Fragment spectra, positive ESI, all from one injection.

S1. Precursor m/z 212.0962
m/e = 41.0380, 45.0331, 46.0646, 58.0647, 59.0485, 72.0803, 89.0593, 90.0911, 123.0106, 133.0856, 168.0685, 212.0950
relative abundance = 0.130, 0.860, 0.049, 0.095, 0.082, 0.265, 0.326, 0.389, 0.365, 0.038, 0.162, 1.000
assignment = C3H5+ (loss of C4H13NO4S), C2H5O+ (loss of C5H13NO3S), C2H8N+ (loss of C5H10O4S), C3H8N+ (loss of C4H10O4S), C3H7O+ (loss of C4H11NO3S), C4H10N+ (loss of C3H8O4S), C4H9O2+ (loss of C3H9NO2S), C4H12NO+ (loss of C3H6O3S), C3H7O3S+ (loss of C4H11NO), C6H13O3+ (loss of CH5NOS), C5H14NO3S+ (loss of C2H4O), precursor
Result: Ion formula C7H18NO4S+; adduct and structure open. Likely class: Organic sulfonic acids and derivatives. Observed at 4.5 min.
Chance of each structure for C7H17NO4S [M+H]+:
  C[N+](C)(CCO)CCCS(=O)(=O)[O-] (0.30)
  not listed (0.70)

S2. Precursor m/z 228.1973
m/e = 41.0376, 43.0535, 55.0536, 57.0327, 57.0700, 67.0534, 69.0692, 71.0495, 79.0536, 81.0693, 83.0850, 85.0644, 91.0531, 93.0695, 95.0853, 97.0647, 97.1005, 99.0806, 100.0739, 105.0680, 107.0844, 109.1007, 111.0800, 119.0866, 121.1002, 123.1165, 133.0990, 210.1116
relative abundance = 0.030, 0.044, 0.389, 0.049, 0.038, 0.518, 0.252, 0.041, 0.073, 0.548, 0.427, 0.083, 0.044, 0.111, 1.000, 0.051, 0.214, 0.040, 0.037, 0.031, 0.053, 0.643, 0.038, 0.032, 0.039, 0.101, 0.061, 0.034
assignment = -, C3H7+ (loss of C10H19NO2), C4H7+ (loss of C9H19NO2), C3H5O+ (loss of C10H21NO), -, C5H7+ (loss of C8H19NO2), C5H9+ (loss of C8H17NO2), C4H7O+ (loss of C9H19NO), C6H7+ (loss of C7H19NO2), C6H9+ (loss of C7H17NO2), C6H11+ (loss of C7H15NO2), C5H9O+ (loss of C8H17NO), C7H7+ (loss of C6H19NO2), C7H9+ (loss of C6H17NO2), C7H11+ (loss of C6H15NO2), C6H9O+ (loss of C7H17NO), C7H13+ (loss of C6H13NO2), -, -, -, -, C8H13+ (loss of C5H13NO2), -, -, -, C9H15+ (loss of C4H11NO2), -, -
Result: Ion formula C13H26NO2+; adduct and structure open. Observed at 3.9 min.

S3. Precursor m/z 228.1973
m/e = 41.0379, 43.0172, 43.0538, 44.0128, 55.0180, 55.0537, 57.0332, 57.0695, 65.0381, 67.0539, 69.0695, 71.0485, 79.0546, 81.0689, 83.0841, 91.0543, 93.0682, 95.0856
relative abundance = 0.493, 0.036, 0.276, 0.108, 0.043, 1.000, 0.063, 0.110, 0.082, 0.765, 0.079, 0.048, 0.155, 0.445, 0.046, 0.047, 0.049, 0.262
assignment = C3H5+ (loss of C10H21NO2), -, C3H7+ (loss of C10H19NO2), CH2NO+ (loss of C12H24O), C3H3O+ (loss of C10H23NO), C4H7+ (loss of C9H19NO2), C3H5O+ (loss of C10H21NO), C4H9+ (loss of C9H17NO2), C5H5+ (loss of C8H21NO2), C5H7+ (loss of C8H19NO2), C5H9+ (loss of C8H17NO2), C4H7O+ (loss of C9H19NO), C6H7+ (loss of C7H19NO2), C6H9+ (loss of C7H17NO2), -, C7H7+ (loss of C6H19NO2), -, C7H11+ (loss of C6H15NO2)
Result: Ion C13H26NO2+, likely [M+H]+ of C13H25NO2; structure open. Observed at 3.9 min.
Chance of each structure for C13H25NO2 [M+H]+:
  13-oxotridecanamide, NC(=O)CCCCCCCCCCCC=O (0.19)
  12-oxotridecanamide, CC(=O)CCCCCCCCCCC(N)=O (0.06)
  not listed (0.75)

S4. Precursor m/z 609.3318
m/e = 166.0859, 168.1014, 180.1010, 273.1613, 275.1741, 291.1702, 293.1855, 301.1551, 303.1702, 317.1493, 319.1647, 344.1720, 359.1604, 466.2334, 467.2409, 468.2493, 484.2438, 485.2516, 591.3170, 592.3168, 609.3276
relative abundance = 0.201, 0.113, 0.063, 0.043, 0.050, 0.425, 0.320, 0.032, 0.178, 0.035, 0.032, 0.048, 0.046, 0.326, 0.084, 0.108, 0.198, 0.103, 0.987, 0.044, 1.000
assignment = C9H12NO2+, C9H14NO2+, C10H14NO2+, -, C16H23N2O2+, C16H23N2O3+, C16H25N2O3+, -, C17H23N2O3+, -, -, -, C19H23N2O5+, C26H32N3O5+ (loss of C7H13NO2), -, C26H34N3O5+ (loss of C7H11NO2), C26H34N3O6+ (loss of C7H11NO), -, C33H43N4O6+ (loss of H2O), -, precursor
Result: Ion C33H45N4O7+, likely [M+H]+ of C33H44N4O7; structure open. Likely class: Tetrapyrroles and derivatives. Observed at 4.4 min.
Chance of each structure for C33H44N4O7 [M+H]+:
  CC=C1C(=O)NC(Cc2[nH]c(Cc3[nH]c(=CC4NC(=O)C(C)C4CC)c(=CO)c3CCC(=O)O)c(CCC(=O)O)c2C)C1C (0.07)
  CC=C1C(=O)NC(Cc2[nH]c(Cc3[nH]c(C=C4NC(=O)C(C)C4CC)c(C)c3CCC(=O)O)c(CCC(=O)O)c2CO)C1C (0.07)
  CCC1=C(C)C(O)(Cc2[nH]c(Cc3[nH]c(C=C4NC(=O)C(C)C4CC)c(C)c3CCC(=O)O)c(CCC(=O)O)c2C)NC1=O (0.06)
  CC=C1C(=O)NC(Cc2[nH]c(Cc3[nH]c(C=C4C(CC)C(C)C5(O)ON45)c(C)c3CCC(=O)O)c(CCC(=O)O)c2C)C1C (0.04)
  not listed (0.76)

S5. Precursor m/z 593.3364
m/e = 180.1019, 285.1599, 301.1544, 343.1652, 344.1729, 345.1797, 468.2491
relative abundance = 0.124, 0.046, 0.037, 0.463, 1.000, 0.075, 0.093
assignment = C10H14NO2+, C17H21N2O2+, -, C19H23N2O4+, C19H24N2O4+•, C19H25N2O4+, C26H34N3O5+ (loss of C7H11NO)
Result: Ion C33H45N4O6+, likely [M+H]+ of C33H44N4O6; structure open. Observed at 4.1 min.
Chance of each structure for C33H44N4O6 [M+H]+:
  Urobilinogen, CCC1=C(C)C(Cc2[nH]c(Cc3[nH]c(CC4NC(=O)C(C)=C4CC)c(C)c3CCC(=O)O)c(CCC(=O)O)c2C)NC1=O (0.56)
  CCC=C(C)C(Cc1[nH]c(C=C2N=C(CC3NC(=O)C(C)=C3CC)C(C)=C2CCC(=O)O)c(CCC(=O)O)c1C)NC=O (0.05)
  not listed (0.39)

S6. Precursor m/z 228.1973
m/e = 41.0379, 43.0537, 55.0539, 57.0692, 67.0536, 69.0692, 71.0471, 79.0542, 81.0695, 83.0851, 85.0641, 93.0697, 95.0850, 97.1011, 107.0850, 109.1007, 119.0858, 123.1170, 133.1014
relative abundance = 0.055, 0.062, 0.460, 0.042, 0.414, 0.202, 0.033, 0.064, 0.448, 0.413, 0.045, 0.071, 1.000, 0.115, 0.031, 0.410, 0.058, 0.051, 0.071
assignment = C3H5+ (loss of C10H21NO2), C3H7+ (loss of C10H19NO2), C4H7+ (loss of C9H19NO2), C4H9+ (loss of C9H17NO2), C5H7+ (loss of C8H19NO2), C5H9+ (loss of C8H17NO2), -, C6H7+ (loss of C7H19NO2), C6H9+ (loss of C7H17NO2), C6H11+ (loss of C7H15NO2), C5H9O+ (loss of C8H17NO), C7H9+ (loss of C6H17NO2), C7H11+ (loss of C6H15NO2), C7H13+ (loss of C6H13NO2), -, C8H13+ (loss of C5H13NO2), C9H11+ (loss of C4H15NO2), C9H15+ (loss of C4H11NO2), C10H13+ (loss of C3H13NO2)
Result: Ion formula C13H26NO2+; adduct and structure open. Observed at 3.9 min.

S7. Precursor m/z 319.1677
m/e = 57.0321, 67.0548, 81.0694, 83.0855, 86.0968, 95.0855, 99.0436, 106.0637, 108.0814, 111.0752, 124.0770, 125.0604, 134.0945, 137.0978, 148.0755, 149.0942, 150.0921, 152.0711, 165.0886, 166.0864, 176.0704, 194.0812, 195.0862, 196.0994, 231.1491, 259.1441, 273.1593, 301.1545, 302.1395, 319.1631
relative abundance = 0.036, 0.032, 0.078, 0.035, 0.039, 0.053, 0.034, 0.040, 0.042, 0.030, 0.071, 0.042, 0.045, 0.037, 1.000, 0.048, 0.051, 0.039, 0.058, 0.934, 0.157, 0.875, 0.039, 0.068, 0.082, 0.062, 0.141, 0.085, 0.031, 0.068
assignment = -, -, C6H9+, -, -, C7H11+, -, -, C7H10N+, -, -, C7H9O2+ (loss of C10H14N2O2), -, -, C9H10NO+ (loss of C8H13NO3), -, C9H12NO+ (loss of C8H11NO3), -, -, C9H12NO2+ (loss of C8H11NO2), C10H10NO2+ (loss of C7H13NO2), C10H12NO3+ (loss of C7H11NO), -, -, C14H19N2O+ (loss of C3H4O3), C15H19N2O2+ (loss of C2H4O2), C16H21N2O2+ (loss of CH2O2), C17H21N2O3+ (loss of H2O), -, precursor
Result: Ion C17H23N2O4+, likely [M+H]+ of C17H22N2O4; structure open. Observed at 4.4 min.

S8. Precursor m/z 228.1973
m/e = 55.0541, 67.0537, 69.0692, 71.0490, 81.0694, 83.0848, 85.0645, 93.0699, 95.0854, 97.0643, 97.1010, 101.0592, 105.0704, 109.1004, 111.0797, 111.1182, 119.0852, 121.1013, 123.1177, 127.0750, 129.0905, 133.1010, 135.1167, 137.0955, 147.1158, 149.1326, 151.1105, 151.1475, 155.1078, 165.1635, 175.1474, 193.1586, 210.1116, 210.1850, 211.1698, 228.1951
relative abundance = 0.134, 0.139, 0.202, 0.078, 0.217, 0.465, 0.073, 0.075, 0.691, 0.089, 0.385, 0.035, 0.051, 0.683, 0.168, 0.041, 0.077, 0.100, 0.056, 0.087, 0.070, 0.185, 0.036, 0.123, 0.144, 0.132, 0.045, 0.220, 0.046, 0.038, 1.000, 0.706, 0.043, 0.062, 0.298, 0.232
assignment = C4H7+ (loss of C9H19NO2), C5H7+ (loss of C8H19NO2), C5H9+ (loss of C8H17NO2), C4H7O+ (loss of C9H19NO), C6H9+ (loss of C7H17NO2), C6H11+ (loss of C7H15NO2), C5H9O+ (loss of C8H17NO), C7H9+ (loss of C6H17NO2), C7H11+ (loss of C6H15NO2), C6H9O+ (loss of C7H17NO), C7H13+ (loss of C6H13NO2), -, C8H9+ (loss of C5H17NO2), C8H13+ (loss of C5H13NO2), C7H11O+ (loss of C6H15NO), -, C9H11+ (loss of C4H15NO2), C9H13+ (loss of C4H13NO2), -, C7H11O2+ (loss of C6H15N), C7H13O2+ (loss of C6H13N), C10H13+ (loss of C3H13NO2), -, -, C11H15+ (loss of C2H11NO2), C11H17+ (loss of C2H9NO2), -, C11H19+ (loss of C2H7NO2), -, -, C13H19+ (loss of 2 H2O + NH3), C13H21O+ (loss of H2O + NH3), -, C13H24NO+ (loss of H2O), C13H23O2+ (loss of NH3), precursor
Result: Ion formula C13H26NO2+; adduct and structure open. Likely class: Fatty Acyls. Observed at 3.9 min.

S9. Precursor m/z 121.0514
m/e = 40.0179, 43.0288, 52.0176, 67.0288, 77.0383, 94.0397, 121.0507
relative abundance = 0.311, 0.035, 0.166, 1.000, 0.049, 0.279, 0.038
assignment = C2H2N+ (loss of C3H3N3), -, C3H2N+ (loss of C2H3N3), C3H3N2+ (loss of C2H2N2), -, C4H4N3+ (loss of HCN), precursor
Result: C5H4N4, seen as [M+H]+. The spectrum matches Purine, c1ncc2nc[nH]c2n1 (MSI level 2). Class: Organoheterocyclic compounds > Imidazopyrimidines. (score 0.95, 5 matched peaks). Observed at 4.2 min.

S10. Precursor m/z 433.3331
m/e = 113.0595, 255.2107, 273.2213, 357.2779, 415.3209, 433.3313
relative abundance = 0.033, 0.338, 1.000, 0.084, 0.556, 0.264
assignment = -, C19H27+ (loss of C8H18O4), C19H29O+ (loss of C8H16O3), C24H37O2+ (loss of C3H8O2), C27H43O3+ (loss of H2O), precursor
Result: Ion formula C27H45O4+; adduct and structure open. Observed at 3.8 min.

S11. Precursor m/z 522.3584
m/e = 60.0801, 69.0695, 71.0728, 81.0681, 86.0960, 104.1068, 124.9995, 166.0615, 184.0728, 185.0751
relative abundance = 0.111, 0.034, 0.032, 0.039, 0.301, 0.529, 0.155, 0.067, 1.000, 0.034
assignment = C3H10N+, -, -, -, C5H12N+, C5H14NO+, C2H6O4P+, -, C5H15NO4P+, -
Result: [M+H]+ of LPC 18:1, C26H52NO7P (rule-based lipid annotation). Observed at 3.9 min.

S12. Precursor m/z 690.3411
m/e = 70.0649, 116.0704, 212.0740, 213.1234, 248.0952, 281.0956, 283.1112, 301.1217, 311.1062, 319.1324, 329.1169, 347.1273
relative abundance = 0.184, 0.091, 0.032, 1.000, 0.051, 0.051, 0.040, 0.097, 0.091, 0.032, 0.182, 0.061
assignment = C4H8N+, C5H10NO2+, -, C10H17N2O3+, -, -, -, -, -, -, -, -
Result: Ion formula C30H52N5O11S+; adduct and structure open. Observed at 4.4 min.

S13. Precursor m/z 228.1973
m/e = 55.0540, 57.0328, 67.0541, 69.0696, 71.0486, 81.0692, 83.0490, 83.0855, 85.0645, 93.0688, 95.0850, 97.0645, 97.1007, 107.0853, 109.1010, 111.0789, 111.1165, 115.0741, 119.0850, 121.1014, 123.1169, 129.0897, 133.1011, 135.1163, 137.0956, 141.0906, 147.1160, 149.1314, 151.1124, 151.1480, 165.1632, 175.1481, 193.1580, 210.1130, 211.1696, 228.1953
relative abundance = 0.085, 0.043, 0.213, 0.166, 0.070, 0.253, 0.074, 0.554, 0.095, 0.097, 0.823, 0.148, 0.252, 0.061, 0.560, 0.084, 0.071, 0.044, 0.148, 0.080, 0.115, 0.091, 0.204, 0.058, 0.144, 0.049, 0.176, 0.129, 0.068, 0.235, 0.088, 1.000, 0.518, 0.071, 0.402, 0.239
assignment = C4H7+ (loss of C9H19NO2), C3H5O+ (loss of C10H21NO), C5H7+ (loss of C8H19NO2), C5H9+ (loss of C8H17NO2), C4H7O+ (loss of C9H19NO), C6H9+ (loss of C7H17NO2), C5H7O+ (loss of C8H19NO), C6H11+ (loss of C7H15NO2), C5H9O+ (loss of C8H17NO), C7H9+ (loss of C6H17NO2), C7H11+ (loss of C6H15NO2), C6H9O+ (loss of C7H17NO), C7H13+ (loss of C6H13NO2), C8H11+ (loss of C5H15NO2), C8H13+ (loss of C5H13NO2), -, C8H15+ (loss of C5H11NO2), -, C9H11+ (loss of C4H15NO2), C9H13+ (loss of C4H13NO2), C9H15+ (loss of C4H11NO2), -, C10H13+ (loss of C3H13NO2), C10H15+ (loss of C3H11NO2), -, C8H13O2+ (loss of C5H13N), C11H15+ (loss of C2H11NO2), C11H17+ (loss of C2H9NO2), C10H15O+ (loss of C3H11NO), C11H19+ (loss of C2H7NO2), C12H21+ (loss of CH5NO2), C13H19+ (loss of 2 H2O + NH3), C13H21O+ (loss of H2O + NH3), -, C13H23O2+ (loss of NH3), precursor
Result: Ion formula C13H26NO2+; adduct and structure open. Likely class: Fatty Acyls. Observed at 3.8 min.

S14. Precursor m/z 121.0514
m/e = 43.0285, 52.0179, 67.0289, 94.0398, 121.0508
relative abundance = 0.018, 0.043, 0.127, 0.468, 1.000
assignment = -, C3H2N+ (loss of C2H3N3), C3H3N2+ (loss of C2H2N2), C4H4N3+ (loss of HCN), precursor
Result: [M+H]+, C5H4N4, c1ncc2nc[nH]c2n1, Purine [level 2]. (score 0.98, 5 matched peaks). Observed at 4.6 min.

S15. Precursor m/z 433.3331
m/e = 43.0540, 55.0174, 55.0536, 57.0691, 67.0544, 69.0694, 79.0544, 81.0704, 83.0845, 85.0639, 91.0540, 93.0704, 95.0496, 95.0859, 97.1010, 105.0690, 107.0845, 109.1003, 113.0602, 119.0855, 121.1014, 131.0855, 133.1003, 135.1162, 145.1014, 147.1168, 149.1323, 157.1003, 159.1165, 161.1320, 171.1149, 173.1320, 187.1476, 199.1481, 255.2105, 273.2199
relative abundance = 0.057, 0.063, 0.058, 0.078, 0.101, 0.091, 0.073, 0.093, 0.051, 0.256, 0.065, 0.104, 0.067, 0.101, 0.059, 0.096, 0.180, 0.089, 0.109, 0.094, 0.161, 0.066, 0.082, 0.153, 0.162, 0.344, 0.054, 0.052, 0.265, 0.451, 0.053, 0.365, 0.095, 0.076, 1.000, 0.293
assignment = C3H7+, C3H3O+, C4H7+, C4H9+, C5H7+, C5H9+, C6H7+, C6H9+, C6H11+, C5H9O+, C7H7+, C7H9+, C6H7O+, C7H11+, C7H13+, C8H9+, C8H11+, C8H13+, C6H9O2+, C9H11+, C9H13+, C10H11+, C10H13+, C10H15+, C11H13+, C11H15+, C11H17+, C12H13+, C12H15+, C12H17+, -, C13H17+, C14H19+, C15H19+, C19H27+ (loss of C8H18O4), C19H29O+ (loss of C8H16O3)
Result: Ion C27H45O4+, likely [M+H]+ of C27H44O4; structure open. Observed at 3.8 min.

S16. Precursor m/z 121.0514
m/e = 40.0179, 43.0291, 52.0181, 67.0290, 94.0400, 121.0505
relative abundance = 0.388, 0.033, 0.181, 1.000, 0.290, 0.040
assignment = C2H2N+ (loss of C3H3N3), -, C3H2N+ (loss of C2H3N3), C3H3N2+ (loss of C2H2N2), C4H4N3+ (loss of HCN), precursor
Result: Neutral formula C5H4N4 ([M+H]+); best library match Purine, SMILES c1ncc2nc[nH]c2n1. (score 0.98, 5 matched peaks). Observed at 4.6 min.

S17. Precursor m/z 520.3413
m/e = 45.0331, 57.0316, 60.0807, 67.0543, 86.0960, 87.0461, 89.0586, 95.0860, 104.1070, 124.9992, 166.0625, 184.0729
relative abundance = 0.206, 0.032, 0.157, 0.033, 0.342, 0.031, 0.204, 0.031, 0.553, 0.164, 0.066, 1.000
assignment = C2H5O+, -, C3H10N+, -, C5H12N+, -, -, -, C5H14NO+, C2H6O4P+, C5H13NO3P+, C5H15NO4P+
Result: Fragments are those of a lysophosphatidylcholine. Mass fits LPC 18:2, C26H50NO7P, as [M+H]+. Observed at 4.1 min.

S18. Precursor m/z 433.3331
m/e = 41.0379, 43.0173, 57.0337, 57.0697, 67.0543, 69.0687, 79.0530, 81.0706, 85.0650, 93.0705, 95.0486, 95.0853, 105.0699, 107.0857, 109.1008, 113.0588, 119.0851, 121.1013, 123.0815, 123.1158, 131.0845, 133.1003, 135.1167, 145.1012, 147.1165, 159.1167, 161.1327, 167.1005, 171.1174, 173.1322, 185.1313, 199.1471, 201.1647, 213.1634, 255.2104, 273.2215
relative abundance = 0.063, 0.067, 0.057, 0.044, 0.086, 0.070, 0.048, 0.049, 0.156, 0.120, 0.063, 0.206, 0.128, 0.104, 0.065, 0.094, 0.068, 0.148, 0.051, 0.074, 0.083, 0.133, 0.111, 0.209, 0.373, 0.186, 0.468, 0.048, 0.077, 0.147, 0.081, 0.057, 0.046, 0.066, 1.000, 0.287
assignment = -, -, -, -, C5H7+, -, -, C6H9+, C5H9O+, C7H9+, C6H7O+, C7H11+, C8H9+, C8H11+, C8H13+, -, C9H11+, C9H13+, -, C9H15+, C10H11+, C10H13+, C10H15+, C11H13+, C11H15+, C12H15+, C12H17+, -, -, C13H17+, -, C15H19+, -, C16H21+, C19H27+ (loss of C8H18O4), C19H29O+ (loss of C8H16O3)
Result: Level 3: related to the [M+H]+ ion of Tigogenin, CC1CCC2(OC1)OC1CC3C4CCC5CC(O)CCC5(C)C4CCC3(C)C1C2C, with +O (+15.9949 Da). That gives C27H44O4 ([M+H]+). Probably an extra oxygen (hydroxylated or oxidized form); the site is not known. The link is tentative. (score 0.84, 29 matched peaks). Observed at 3.7 min.

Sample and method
Sample origin: Mus musculus
Acquired on: Agilent 6545 series quadrupole
Preparation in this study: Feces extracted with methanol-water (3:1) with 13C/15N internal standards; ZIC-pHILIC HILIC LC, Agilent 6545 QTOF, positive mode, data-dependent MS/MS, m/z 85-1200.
Material: feces
Time: day 5
Strain: C57BL/6
Mouse group: B
Dataset: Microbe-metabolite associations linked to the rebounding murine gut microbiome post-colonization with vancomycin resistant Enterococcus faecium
